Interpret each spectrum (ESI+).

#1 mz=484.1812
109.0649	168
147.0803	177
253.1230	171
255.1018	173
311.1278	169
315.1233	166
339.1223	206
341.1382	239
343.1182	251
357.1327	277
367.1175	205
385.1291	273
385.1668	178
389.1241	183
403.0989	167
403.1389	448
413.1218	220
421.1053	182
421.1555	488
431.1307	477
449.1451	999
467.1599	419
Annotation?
Ion C22H30NO11+, likely [M+NH4]+ of C22H26O11; structure open. Retention 3.9 min.
Peaks: 449.1451 C22H25O10+ (loss of H2O + NH3); 413.1218 C22H21O8+ (loss of H9NO3); 403.1389 C21H23O8+ (loss of CH7NO3); 385.1291 C21H21O7+ (loss of CH9NO4); 367.1175 C21H19O6+; 357.1327 C20H21O6+; 343.1182 C19H19O6+; 341.1382 C20H21O5+; 339.1223 C20H19O5+; 315.1233 C18H19O5+; 311.1278 C19H19O4+; 255.1018 C16H15O3+; 253.1230 C17H17O2+; 147.0803 C10H11O+; 109.0649 C7H9O+

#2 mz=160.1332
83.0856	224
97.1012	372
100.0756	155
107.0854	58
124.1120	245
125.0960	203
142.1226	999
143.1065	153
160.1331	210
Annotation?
Pregabalin, C8H17NO2, [M+H]+, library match (level 2). SMILES C(CN)(CC(=O)O)CC(C)C The spectrum does not separate it from 8-aminooctanoic acid (NCCCCCCCC(=O)O). (Organic acids and derivatives > Carboxylic acids and derivatives). Retention 2.9 min.
Peaks: 160.1331 C8H18NO2+ (precursor); 143.1065 C8H15O2+ (loss of NH3); 142.1226 C8H16NO+ (loss of H2O); 125.0960 C8H13O+ (loss of H2O + NH3); 124.1120 C8H14N+ (loss of 2 H2O); 107.0854 C8H11+ (loss of 2 H2O + NH3); 97.1012 C7H13+ (loss of CH5NO2); 83.0856 C6H11+ (loss of C2H7NO2)

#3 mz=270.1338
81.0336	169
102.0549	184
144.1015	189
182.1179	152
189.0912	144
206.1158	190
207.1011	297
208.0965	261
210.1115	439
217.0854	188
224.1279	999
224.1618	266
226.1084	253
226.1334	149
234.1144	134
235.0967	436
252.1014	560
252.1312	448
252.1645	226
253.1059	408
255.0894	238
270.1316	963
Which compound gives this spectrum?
Composition C13H20NO5+; not identified further. Retention 3.8 min.
Peaks: 270.1316 C13H20NO5+ (precursor); 253.1059 C13H17O5+ (loss of NH3); 235.0967 C13H15O4+ (loss of H2O + NH3); 224.1279 C12H18NO3+ (loss of CH2O2); 217.0854 C13H13O3+ (loss of 2 H2O + NH3); 210.1115 C11H16NO3+ (loss of C2H4O2); 208.0965 C11H14NO3+ (loss of C2H6O2); 207.1011 C12H15O3+ (loss of CH5NO2); 189.0912 C12H13O2+ (loss of CH7NO3); 182.1179 C10H16NO2+ (loss of C3H4O3); 144.1015 C7H14NO2+; 102.0549 C4H8NO2+; 81.0336 C5H5O+

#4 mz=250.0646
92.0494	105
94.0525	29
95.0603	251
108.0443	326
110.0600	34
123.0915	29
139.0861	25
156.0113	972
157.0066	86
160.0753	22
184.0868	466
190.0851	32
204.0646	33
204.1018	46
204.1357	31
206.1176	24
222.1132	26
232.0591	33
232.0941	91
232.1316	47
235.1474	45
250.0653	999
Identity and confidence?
[M+H]+ of C11H11N3O2S. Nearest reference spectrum Sulfapyridine, Nc1ccc(S(=O)(=O)Nc2ccccn2)cc1; the fit is partial, so an isomer is as likely. Retention 3.2 min.
Peaks: 250.0653 C11H12N3O2S+ (precursor); 184.0868 C11H10N3+ (loss of H2O2S); 157.0066 C5H5N2O2S+ (loss of C6H7N); 156.0113 C6H6NO2S+ (loss of C5H6N2); 108.0443 C6H6NO+; 95.0603 C5H7N2+; 92.0494 C6H6N+

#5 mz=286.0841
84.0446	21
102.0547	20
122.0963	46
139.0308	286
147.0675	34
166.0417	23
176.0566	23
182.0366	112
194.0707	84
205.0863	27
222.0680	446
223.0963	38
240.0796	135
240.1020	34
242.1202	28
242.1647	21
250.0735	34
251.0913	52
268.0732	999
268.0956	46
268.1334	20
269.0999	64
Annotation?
Ion C13H17ClNO4+, likely [M+H]+ of C13H16ClNO4; structure open. Retention 3.5 min.
Peaks: 268.0732 C13H15ClNO3+ (loss of H2O); 222.0680 C12H13ClNO+ (loss of CH2O2 + H2O); 182.0366 C9H9ClNO+; 139.0308 C8H8Cl+; 122.0963 C8H12N+

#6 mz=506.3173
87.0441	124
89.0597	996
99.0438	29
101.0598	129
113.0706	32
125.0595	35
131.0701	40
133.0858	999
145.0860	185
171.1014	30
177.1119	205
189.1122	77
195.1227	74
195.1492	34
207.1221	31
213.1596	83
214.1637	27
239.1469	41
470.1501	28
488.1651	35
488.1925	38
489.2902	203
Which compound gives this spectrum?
Ion C21H48NO12+, likely [M+NH4]+ of C21H44O12; structure open. Retention 3.9 min.
Peaks: 489.2902 C21H45O12+ (loss of NH3); 195.1227 C8H19O5+; 189.1122 C9H17O4+; 177.1119 C8H17O4+; 145.0860 C7H13O3+; 133.0858 C6H13O3+; 101.0598 C5H9O2+; 89.0597 C4H9O2+; 87.0441 C4H7O2+
Structure candidates for C21H44O12 [M+NH4]+, most likely first: OCCOCCOCCOCCOCCOCC(O)COCCOCCOCCOCCO (in silico) (6%); OCCOCCOCCOCCOCCOCCOCC(O)COCCOCCOCCO (in silico) (6%); none of these (88%)

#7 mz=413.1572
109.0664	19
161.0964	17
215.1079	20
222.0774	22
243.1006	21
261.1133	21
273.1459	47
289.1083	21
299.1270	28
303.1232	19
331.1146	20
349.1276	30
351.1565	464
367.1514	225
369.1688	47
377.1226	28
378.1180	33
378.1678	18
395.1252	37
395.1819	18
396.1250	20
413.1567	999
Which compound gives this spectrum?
Ion C21H26NaO7+, likely [M+Na]+ of C21H26O7; structure open. Retention 3.8 min.
Peaks: 413.1567 C21H26NaO7+ (precursor); 367.1514 C20H24NaO5+ (loss of CH2O2); 351.1565 C20H24NaO4+ (loss of CH2O3); 349.1276 C18H21O7+ (loss of C3H5Na); 331.1146 C16H20NaO6+ (loss of C5H6O); 303.1232 C17H19O5+; 299.1270 C18H19O4+; 273.1459 C15H22NaO3+; 243.1006 C15H15O3+

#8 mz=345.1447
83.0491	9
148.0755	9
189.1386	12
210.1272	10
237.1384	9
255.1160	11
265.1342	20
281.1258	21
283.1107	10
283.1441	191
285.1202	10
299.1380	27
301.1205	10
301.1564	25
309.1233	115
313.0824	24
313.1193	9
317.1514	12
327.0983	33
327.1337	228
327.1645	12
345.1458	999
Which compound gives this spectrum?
Composition C18H21N2O5+; not identified further. Retention 3.6 min.
Peaks: 345.1458 C18H21N2O5+ (precursor); 327.1337 C18H19N2O4+ (loss of H2O); 309.1233 C18H17N2O3+ (loss of 2 H2O); 299.1380 C17H19N2O3+ (loss of CH2O2); 283.1441 C17H19N2O2+ (loss of CH2O3); 265.1342 C17H17N2O+ (loss of CH4O4); 237.1384 C16H17N2+; 210.1272 C15H16N+; 189.1386 C12H17N2+

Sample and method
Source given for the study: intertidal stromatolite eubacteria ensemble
Acquired on: Q Exactive
Method: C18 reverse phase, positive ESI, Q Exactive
Setting: stromatolite barrage pool
Material: pool water (dissolved organic matter)
Site: S1
Title: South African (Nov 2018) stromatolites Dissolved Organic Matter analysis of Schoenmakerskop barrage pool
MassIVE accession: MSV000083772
